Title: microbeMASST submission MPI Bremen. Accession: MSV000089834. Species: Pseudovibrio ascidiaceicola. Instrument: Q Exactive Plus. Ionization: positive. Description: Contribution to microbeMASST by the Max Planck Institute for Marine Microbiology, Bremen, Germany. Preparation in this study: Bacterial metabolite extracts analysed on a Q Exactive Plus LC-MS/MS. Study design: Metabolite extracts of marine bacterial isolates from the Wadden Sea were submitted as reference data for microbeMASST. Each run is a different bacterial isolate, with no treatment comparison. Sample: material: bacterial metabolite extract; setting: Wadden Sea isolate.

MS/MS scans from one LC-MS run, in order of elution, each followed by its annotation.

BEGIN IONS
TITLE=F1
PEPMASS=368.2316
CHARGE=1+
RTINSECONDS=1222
368.2315 999 precursor
325.2130 502 C20H27N3O+•
161.0703 364 C9H9N2O+
269.1141 351
336.2055 269 C21H26N3O+ (loss of CH4O)
353.2072 197
310.1892 182
241.1202 170 C14H15N3O+•
351.2032 122
101.0599 47 C5H9O2+
226.0953 47
338.2224 33 C21H28N3O+ (loss of CH2O)
350.2198 27
212.2613 26
END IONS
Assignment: C22H30N3O2+; most likely C22H29N3O2 as [M+H]+. No structure assigned. Confidence 0.93.
Structure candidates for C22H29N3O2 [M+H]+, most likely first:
- CCCCCCCc1c(C)[nH]c(C=C2N=C(c3ccc[nH]3)C=C2O)c1OC (in silico) 0.14
- CCCCCCCc1c(C)[nH]c(C=C2N=C(c3ccc[nH]3)C=C2OC)c1O (in silico) 0.03
- not listed 0.83

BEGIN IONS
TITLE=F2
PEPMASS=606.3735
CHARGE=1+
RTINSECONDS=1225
465.3555 999 C28H49O5+
109.1010 438 C8H13+
173.1165 198 C9H17O3+
67.0546 179 C5H7+
155.1059 138 C9H15O2+
237.2199 121 C16H29O+
184.0726 103 C5H15NO4P+
81.0701 102 C6H9+
95.0856 92 C7H11+
121.1008 77 C9H13+
83.0857 76 C6H11+
135.1164 62 C10H15+
180.1374 60 C11H18NO+
97.1011 60 C7H13+
69.0703 51 C5H9+
123.1161 49 C9H15+
311.2580 48 C19H35O3+
352.1494 48
END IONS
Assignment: Composition C30H57NO9P+; not identified further. Confidence 0.97.

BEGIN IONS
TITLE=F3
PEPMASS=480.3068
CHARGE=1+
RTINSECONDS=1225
339.2874 999 C21H39O3+
62.0605 239 C2H8NO+
265.2528 53 C18H33O+
308.2926 49
81.0701 49 C6H9+
157.1090 40
111.9384 39
115.9591 38
74.1060 38
END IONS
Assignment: LPE 18:1, C23H46NO7P, [M+H]+; lysophosphatidylethanolamine by its class-specific fragments.

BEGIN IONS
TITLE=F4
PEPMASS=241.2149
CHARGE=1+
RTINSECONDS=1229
241.2152 999 precursor
81.0701 330 C6H9+
95.0857 291 C7H11+
109.1009 283 C8H13+
123.1163 271 C9H15+
57.0704 234 C4H9+
135.1164 200
97.1010 188 C7H13+
83.0857 180 C6H11+
121.1009 172 C9H13+
85.0649 165 C5H9O+
69.0702 160 C5H9+
149.1317 140
205.1945 128 C15H25+ (loss of 2 H2O)
93.0699 122 C7H9+
67.0546 77 C5H7+
71.0494 62 C4H7O+
163.1473 62 C12H19+ (loss of C3H10O2)
END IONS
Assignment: Composition C15H29O2+; not identified further. Confidence 0.99.

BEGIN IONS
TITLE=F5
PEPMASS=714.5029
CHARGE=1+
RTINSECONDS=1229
313.2722 999 C19H37O3+
184.0725 727 C5H15NO4P+
95.0856 382 C7H11+
573.4838 355
57.0705 318 C4H9+
93.0700 248 C7H9+
81.0701 243 C6H9+
71.0858 237 C5H11+
66.9132 230
177.1634 173 C13H21+
107.0853 172 C8H11+
83.0856 170 C6H11+
121.1012 140 C9H13+
85.1011 135 C6H13+
109.1007 135 C8H13+
123.1166 86 C9H15+
67.0547 85 C5H7+
304.2611 77
END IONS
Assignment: Composition C39H73NO8P+; not identified further. Confidence 0.99.

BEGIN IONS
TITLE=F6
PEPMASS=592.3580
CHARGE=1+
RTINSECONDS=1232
451.3399 999 C27H47O5+
95.0856 726 C7H11+
184.0726 463 C5H15NO4P+
159.1011 164 C8H15O3+
237.2194 107
81.0702 105 C6H9+
141.0905 90 C8H13O2+
83.0858 81 C6H11+
121.1009 66 C9H13+
219.2103 64 C16H27+
67.0546 63 C5H7+
69.0703 62 C5H9+
311.2573 58 C19H35O3+
123.1165 56 C9H15+
135.1166 53 C10H15+
215.1266 52 C11H19O4+
166.1221 50 C10H16NO+
97.1011 49 C7H13+
END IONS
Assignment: Composition C29H55NO9P+; not identified further. Confidence 0.96.

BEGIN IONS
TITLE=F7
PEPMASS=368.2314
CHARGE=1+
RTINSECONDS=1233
368.2315 999 precursor
325.2129 502 C20H27N3O+•
161.0705 394 C9H9N2O+
336.2052 312 C21H26N3O+ (loss of CH4O)
269.1146 307 C15H15N3O2+•
241.1197 261 C14H15N3O+•
310.1909 212 C19H24N3O+ (loss of C3H6O)
353.2080 202 C21H27N3O2+•
351.2051 105 C22H27N2O2+ (loss of NH3)
101.0595 85 C5H9O2+
226.0966 34 C13H12N3O+
350.2193 33
270.1219 32
120.1298 29
176.0938 26
349.0399 24
117.8375 23
END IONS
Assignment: C22H30N3O2+; most likely C22H29N3O2 as [M+H]+. No structure assigned. Confidence 0.93.
Structure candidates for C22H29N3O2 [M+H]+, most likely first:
- CCCCCCCc1c(C)[nH]c(C=C2N=C(c3ccc[nH]3)C=C2O)c1OC (in silico) 0.14
- CCCCCCCc1c(C)[nH]c(C=C2N=C(c3ccc[nH]3)C=C2OC)c1O (in silico) 0.03
- not listed 0.83

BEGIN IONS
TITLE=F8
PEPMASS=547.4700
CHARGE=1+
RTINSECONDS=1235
81.0700 999 C6H9+
95.0855 884 C7H11+
83.0857 825 C6H11+
69.0702 819 C5H9+
121.1008 741 C9H13+
135.1162 694 C10H15+
97.1011 670 C7H13+
67.0546 636 C5H7+
109.1010 403 C8H13+
93.0699 330 C7H9+
123.1165 303 C9H15+
547.4690 292 precursor
149.1319 286 C11H17+
55.0548 286 C4H7+
237.2200 274 C16H29O+
107.0854 237 C8H11+
137.1319 232 C10H17+
111.1166 222 C8H15+
END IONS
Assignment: Composition C35H63O4+; not identified further. Confidence 0.99.

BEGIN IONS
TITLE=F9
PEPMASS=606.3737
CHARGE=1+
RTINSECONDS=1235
465.3554 999 C28H49O5+
109.1010 453 C8H13+
173.1164 216 C9H17O3+
67.0546 193 C5H7+
237.2203 145 C16H29O+
155.1060 143 C9H15O2+
81.0701 95 C6H9+
184.0725 93 C5H15NO4P+
95.0854 90 C7H11+
83.0857 82 C6H11+
180.1374 79 C11H18NO+
69.0702 69 C5H9+
121.1007 65 C9H13+
219.2095 59 C16H27+
135.1161 59 C10H15+
97.1012 57 C7H13+
352.1505 54 C14H27NO7P+
229.1430 49 C12H21O4+
END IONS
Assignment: Composition C30H57NO9P+; not identified further. Confidence 0.97.

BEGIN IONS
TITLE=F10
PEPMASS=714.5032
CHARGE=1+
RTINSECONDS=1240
313.2719 999 C19H37O3+
184.0726 741 C5H15NO4P+
573.4863 413 C37H65O4+
95.0856 324 C7H11+
57.0704 264 C4H9+
93.0700 235 C7H9+
81.0701 197 C6H9+
121.1010 182 C9H13+
109.1011 173 C8H13+
83.0858 167 C6H11+
107.0856 159 C8H11+
71.0858 154 C5H11+
177.1633 146 C13H21+
67.0546 134 C5H7+
85.1013 132 C6H13+
69.0702 116 C5H9+
304.2621 74 C20H34NO+
159.1161 60 C12H15+
END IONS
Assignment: Composition C39H73NO8P+; not identified further. Confidence 0.99.

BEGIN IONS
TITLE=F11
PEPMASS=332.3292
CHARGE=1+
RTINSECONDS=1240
332.3295 999 precursor
240.2675 178 C16H34N+ (loss of C7H8)
91.0542 151 C7H7+
98.9841 128
58.0656 47 C3H8N+
176.9888 6
END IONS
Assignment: [M]+ of C23H42N: Benzyl-dimethyl-tetradecylammonium, CCCCCCCCCCCCCC[N+](C)(C)Cc1ccccc1, or an isomer much like it. Confidence 0.97.
Structure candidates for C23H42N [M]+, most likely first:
- Benzyl-dimethyl-tetradecylammonium, CCCCCCCCCCCCCC[N+](C)(C)Cc1ccccc1 0.97
- not listed 0.03

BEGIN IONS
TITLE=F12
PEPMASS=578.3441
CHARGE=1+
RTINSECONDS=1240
184.0726 999 C5H15NO4P+
437.3240 512 C26H45O5+
81.0700 420 C6H9+
127.0750 60 C7H11O2+
135.1162 46 C10H15+
475.2079 34
86.0968 30
237.2207 30
99.0442 29
95.0854 28
97.1012 27
245.8862 26
79.0416 25
153.9081 25
END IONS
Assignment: Composition C28H53NO9P+; not identified further. Likely class: Glycerophospholipids. Confidence 0.94.

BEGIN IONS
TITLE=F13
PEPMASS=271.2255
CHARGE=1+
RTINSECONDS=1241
127.1114 999 C8H15O+
57.0704 820 C4H9+
109.1010 518 C8H13+
95.0856 443 C7H11+
121.0643 392 C8H9O+
81.0700 361 C6H9+
83.0856 352 C6H11+
97.1013 255 C7H13+
69.0701 251 C5H9+
123.1162 233 C9H15+
217.1944 224 C16H25+ (loss of 3 H2O)
111.1169 112 C8H15+
133.1007 95 C10H13+
121.1007 90 C9H13+
119.0854 89 C9H11+
93.0700 87 C7H9+
147.1165 85 C11H15+
151.1468 81 C11H19+
END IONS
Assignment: Composition C16H31O3+; not identified further. Confidence 1.00.

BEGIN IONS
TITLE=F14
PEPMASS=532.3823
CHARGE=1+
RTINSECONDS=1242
89.0598 999
514.4959 815
133.0854 761
57.0704 581 C4H9+
277.2154 551 C18H29O2+
165.0906 365 C10H13O2+
233.1890 346 C16H25O+
149.0958 342 C10H13O+
121.0643 306 C8H9O+
294.2777 293 C19H36NO+
177.1113 249
95.0856 220 C7H11+
81.0699 100 C6H9+
262.2505 97
83.0856 88 C6H11+
475.2136 78
209.1171 74 C12H17O3+
69.0700 72 C5H9+
END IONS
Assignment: Composition C28H54NO8+; not identified further. Confidence 0.98.

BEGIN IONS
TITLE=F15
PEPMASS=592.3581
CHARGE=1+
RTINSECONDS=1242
451.3399 999 C27H47O5+
95.0855 702 C7H11+
184.0724 452 C5H15NO4P+
159.1008 170 C8H15O3+
141.0904 136 C8H13O2+
237.2203 107 C16H29O+
81.0701 105 C6H9+
311.2571 67 C19H35O3+
121.1010 66 C9H13+
135.1164 65 C10H15+
67.0546 63 C5H7+
69.0702 61 C5H9+
215.1266 57 C11H19O4+
83.0858 57 C6H11+
137.1320 49 C10H17+
123.1164 47 C9H15+
166.1219 47 C10H16NO+
97.1012 46 C7H13+
END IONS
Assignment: Composition C29H55NO9P+; not identified further. Likely class: Glycerophospholipids. Confidence 0.96.

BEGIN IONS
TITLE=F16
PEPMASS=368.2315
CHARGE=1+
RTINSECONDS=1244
368.2311 999 precursor
325.2136 447 C20H27N3O+•
161.0701 294 C9H9N2O+
269.1143 264 C15H15N3O2+•
336.2057 251 C21H26N3O+ (loss of CH4O)
241.1200 190 C14H15N3O+•
353.2083 187 C21H27N3O2+•
310.1897 168 C19H24N3O+ (loss of C3H6O)
66.9743 102
351.2058 93 C22H27N2O2+ (loss of NH3)
101.0596 64 C5H9O2+
226.0961 31 C13H12N3O+
131.9656 20
249.8409 20
136.9309 19
201.0432 15
END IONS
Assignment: C22H30N3O2+; most likely C22H29N3O2 as [M+H]+. No structure assigned. Confidence 0.93.
Structure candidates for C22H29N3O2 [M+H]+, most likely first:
- CCCCCCCc1c(C)[nH]c(C=C2N=C(c3ccc[nH]3)C=C2O)c1OC (in silico) 0.14
- CCCCCCCc1c(C)[nH]c(C=C2N=C(c3ccc[nH]3)C=C2OC)c1O (in silico) 0.03
- not listed 0.83

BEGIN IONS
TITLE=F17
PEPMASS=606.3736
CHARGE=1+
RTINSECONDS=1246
465.3554 999 C28H49O5+
109.1010 427 C8H13+
173.1164 201 C9H17O3+
67.0546 169 C5H7+
155.1058 121 C9H15O2+
237.2203 109 C16H29O+
184.0726 102 C5H15NO4P+
81.0701 89 C6H9+
95.0855 87 C7H11+
83.0857 74 C6H11+
135.1163 72 C10H15+
121.1007 65 C9H13+
97.1010 62 C7H13+
69.0701 55 C5H9+
180.1377 51 C11H18NO+
219.2094 46 C16H27+
352.1505 45 C14H27NO7P+
229.1425 45 C12H21O4+
END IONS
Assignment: Composition C30H57NO9P+; not identified further. Likely class: Glycerophospholipids. Confidence 0.97.

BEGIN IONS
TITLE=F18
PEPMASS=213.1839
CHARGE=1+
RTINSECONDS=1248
177.1629 999 C13H21+ (loss of 2 H2O)
69.0702 802 C5H9+
97.1012 759 C7H13+
83.0857 651 C6H11+
195.1736 563 C13H23O+ (loss of H2O)
95.0855 453 C7H11+
111.1165 436 C8H15+
121.1008 426
135.1162 331 C10H15+ (loss of C3H10O2)
81.0700 310 C6H9+
125.0956 297 C8H13O+ (loss of C5H12O)
57.0704 289 C4H9+
107.0855 277 C8H11+
71.0858 230 C5H11+
55.0547 229 C4H7+
139.1108 219 C9H15O+ (loss of C4H10O)
109.1011 203 C8H13+
97.0646 193 C6H9O+
END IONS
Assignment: Composition C13H25O2+; not identified further. Confidence 1.00.
Structure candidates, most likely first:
- 13-Hydroxytridecanoic acid, O=C(O)CCCCCCCCCCCCO as [M+H-H2O]+ 0.04
- delta-Tridecalactone, CCCCCCCCC1CCCC(=O)O1 as [M+H]+ 0.04
- 8-hydroxytridecanoic acid, CCCCCC(O)CCCCCCC(=O)O as [M+H-H2O]+ 0.03
- not listed 0.89

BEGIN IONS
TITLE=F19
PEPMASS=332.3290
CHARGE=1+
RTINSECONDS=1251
332.3293 999 precursor
240.2673 175 C16H34N+ (loss of C7H8)
91.0541 153 C7H7+
98.9840 57
58.0656 42 C3H8N+
275.9778 10
END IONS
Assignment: [M]+ of C23H42N: Benzyl-dimethyl-tetradecylammonium, CCCCCCCCCCCCCC[N+](C)(C)Cc1ccccc1, or an isomer much like it. Confidence 0.97.
Structure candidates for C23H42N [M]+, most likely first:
- Benzyl-dimethyl-tetradecylammonium, CCCCCCCCCCCCCC[N+](C)(C)Cc1ccccc1 0.97
- not listed 0.03

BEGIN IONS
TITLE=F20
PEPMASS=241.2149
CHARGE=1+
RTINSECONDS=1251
85.0649 999 C5H9O+
57.0704 590 C4H9+
241.2148 199 precursor
81.0700 174 C6H9+
83.0856 128 C6H11+
95.0853 121 C7H11+
123.1166 117 C9H15+
69.0702 103 C5H9+
113.0956 63 C7H13O+
135.1163 47
97.1012 44 C7H13+
109.1012 43 C8H13+
223.2047 43 C15H27O+ (loss of H2O)
67.0546 41 C5H7+
205.1939 41 C15H25+ (loss of 2 H2O)
71.0493 38
149.1318 35
103.0755 34
END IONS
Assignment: Composition C15H29O2+; not identified further. Confidence 1.00.

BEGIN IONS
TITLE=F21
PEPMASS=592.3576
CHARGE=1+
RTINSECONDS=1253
451.3398 999 C27H47O5+
95.0856 650 C7H11+
184.0726 450 C5H15NO4P+
489.2263 395
471.2148 152
159.1009 149 C8H15O3+
141.0901 136 C8H13O2+
237.2204 109 C16H29O+
314.0294 102
83.0857 79 C6H11+
81.0700 74 C6H9+
121.1012 67 C9H13+
258.0036 65
135.1165 64 C10H15+
239.9935 63
219.2101 60 C16H27+
97.1014 58 C7H13+
67.0547 56 C5H7+
END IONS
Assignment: Composition C29H55NO9P+; not identified further. Likely class: Glycerophospholipids. Confidence 0.96.

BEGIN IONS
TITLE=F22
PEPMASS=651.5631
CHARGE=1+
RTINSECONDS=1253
115.0863 999 C5H11N2O+
70.0655 345 C4H8N+
184.0732 159 C9H12O4+•
351.2992 108 C21H39N2O2+
377.3156 93 C23H41N2O2+
332.0032 92
116.0704 59 C5H10NO2+
369.3102 59 C21H41N2O3+
395.3236 51
378.2991 49 C23H40NO3+
352.2832 39
443.6925 31
118.9335 29
83.0859 27
52.0757 25
57.0705 23
END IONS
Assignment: C39H75N2O5+; most likely C39H74N2O5 as [M+H]+. No structure assigned. Confidence 0.96.
Structure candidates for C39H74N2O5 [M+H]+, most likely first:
- CCCCCCCCC=CCCCCCCCC(=O)OC(CCCCCCCCCCCCC)CC(=O)NC(CCCN)C(=O)O (in silico) 0.12
- CCCCCCCCC=CCCCCCCCC(=O)OC(CCCCCCCC)CCCCCCC(=O)NC(CCCN)C(=O)O 0.08
- CCCCCCC=CCCCCCCCC(=O)OC(CCCCCCCCC)CCCCCCCC(=O)NC(CCCN)C(=O)O 0.05
- not listed 0.75

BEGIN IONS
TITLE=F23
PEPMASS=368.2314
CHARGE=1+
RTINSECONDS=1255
368.2315 999 precursor
325.2131 435 C20H27N3O+•
336.2065 311 C21H26N3O+ (loss of CH4O)
161.0704 294 C9H9N2O+
269.1145 293 C15H15N3O2+•
241.1198 252 C14H15N3O+•
310.1896 238 C19H24N3O+ (loss of C3H6O)
353.2085 202 C21H27N3O2+•
351.2054 95 C22H27N2O2+ (loss of NH3)
101.0596 47 C5H9O2+
226.0973 25 C13H12N3O+
333.2776 25
57.0703 23 C4H9+
59.0498 22 C3H7O+
186.1933 21
112.9711 19
END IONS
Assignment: C22H30N3O2+; most likely C22H29N3O2 as [M+H]+. No structure assigned. Confidence 0.93.
Structure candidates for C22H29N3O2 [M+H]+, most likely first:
- CCCCCCCc1c(C)[nH]c(C=C2N=C(c3ccc[nH]3)C=C2O)c1OC (in silico) 0.14
- CCCCCCCc1c(C)[nH]c(C=C2N=C(c3ccc[nH]3)C=C2OC)c1O (in silico) 0.03
- not listed 0.83

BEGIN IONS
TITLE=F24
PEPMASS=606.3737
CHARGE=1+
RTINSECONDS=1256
465.3555 999 C28H49O5+
109.1010 432 C8H13+
173.1165 217 C9H17O3+
67.0546 163 C5H7+
155.1059 129 C9H15O2+
237.2200 127 C16H29O+
184.0726 94 C5H15NO4P+
95.0855 87 C7H11+
81.0702 79 C6H9+
83.0856 67 C6H11+
97.1011 65 C7H13+
121.1008 63 C9H13+
69.0702 58 C5H9+
135.1163 57 C10H15+
180.1375 56 C11H18NO+
219.2096 47 C16H27+
311.2570 46 C19H35O3+
111.1166 46 C8H15+
END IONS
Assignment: Composition C30H57NO9P+; not identified further. Likely class: Glycerophospholipids. Confidence 0.97.

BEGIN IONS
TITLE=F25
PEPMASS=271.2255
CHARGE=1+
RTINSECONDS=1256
95.0856 999 C7H11+
81.0702 706 C6H9+
109.1011 682 C8H13+
123.1164 527 C9H15+
67.0477 430
141.1268 403 C9H17O+
57.0704 364 C4H9+
207.2099 350
69.0703 343 C5H9+
217.1948 194 C16H25+ (loss of 3 H2O)
71.0861 183 C5H11+
97.1011 174 C7H13+
169.1214 173
83.0857 171 C6H11+
135.1163 155 C10H15+
67.0545 106 C5H7+
235.2047 103 C16H27O+ (loss of 2 H2O)
111.1168 101 C8H15+
END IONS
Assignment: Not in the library, but it fragments like 8-hydroxy-8-(3-octyloxiran-2-yl)octanoic acid (CCCCCCCCC1OC1C(O)CCCCCCC(=O)O) offset by -44.0262 = -C2H4O. Ion C16H31O3+, neutral C16H30O3. Treat the relationship as a lead only.

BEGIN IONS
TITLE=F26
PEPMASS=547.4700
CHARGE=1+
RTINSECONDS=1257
81.0701 999 C6H9+
95.0855 833 C7H11+
69.0702 828 C5H9+
83.0857 803 C6H11+
121.1008 727 C9H13+
97.1012 663 C7H13+
135.1162 647 C10H15+
67.0546 620 C5H7+
109.1010 373 C8H13+
123.1165 314 C9H15+
547.4695 303 precursor
55.0548 286 C4H7+
237.2202 280 C16H29O+
93.0699 276 C7H9+
149.1319 271 C11H17+
107.0854 241 C8H11+
111.1166 206 C8H15+
137.1318 196 C10H17+
END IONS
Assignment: Composition C35H63O4+; not identified further. Confidence 0.99.

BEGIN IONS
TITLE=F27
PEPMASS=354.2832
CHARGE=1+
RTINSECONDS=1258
103.0752 999 C5H11O2+
59.0497 295 C3H7O+
255.0994 127
87.0442 103 C4H7O2+
308.8996 90
117.0908 83 C6H13O2+
101.0959 61 C6H13O+
57.0703 61 C4H9+
147.0548 57
67.0180 53 C4H3O+
83.0857 51 C6H11+
69.0701 50 C5H9+
119.0698 29
97.1011 28
55.0548 28
336.2052 26
95.0853 26
337.1899 25
END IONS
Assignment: C17H40NO6+; most likely C17H36O6 as [M+NH4]+. No structure assigned. Confidence 0.91.
Structure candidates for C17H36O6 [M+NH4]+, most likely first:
- CCCCOCCOCCOCOCCOCCOCCCC 0.33
- not listed 0.67

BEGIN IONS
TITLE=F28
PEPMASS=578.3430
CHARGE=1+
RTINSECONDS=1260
184.0726 999 C5H15NO4P+
437.3245 754 C26H45O5+
81.0701 463 C6H9+
127.0748 140 C7H11O2+
237.2199 100 C16H29O+
83.0856 51 C6H11+
99.0804 42 C6H11O+
145.0854 39
97.1010 39
135.1166 34
86.0966 32
67.0545 32
95.0858 29
60.0814 24
153.1731 24
236.7604 23
418.7196 23
71.0496 23
END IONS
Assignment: Composition C28H53NO9P+; not identified further. Confidence 0.94.

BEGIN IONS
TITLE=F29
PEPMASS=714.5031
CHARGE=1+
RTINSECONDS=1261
313.2720 999 C19H37O3+
184.0725 733 C5H15NO4P+
573.4832 518
95.0856 427 C7H11+
57.0704 320 C4H9+
81.0700 257 C6H9+
93.0701 250 C7H9+
71.0861 247 C5H11+
177.1634 175 C13H21+
83.0857 168 C6H11+
107.0853 163 C8H11+
67.0546 162 C5H7+
85.1013 159 C6H13+
109.1012 155 C8H13+
121.1008 133 C9H13+
79.0545 112 C6H7+
239.2373 110 C16H31O+
135.1161 57 C10H15+
END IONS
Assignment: Composition C39H73NO8P+; not identified further. Confidence 0.99.
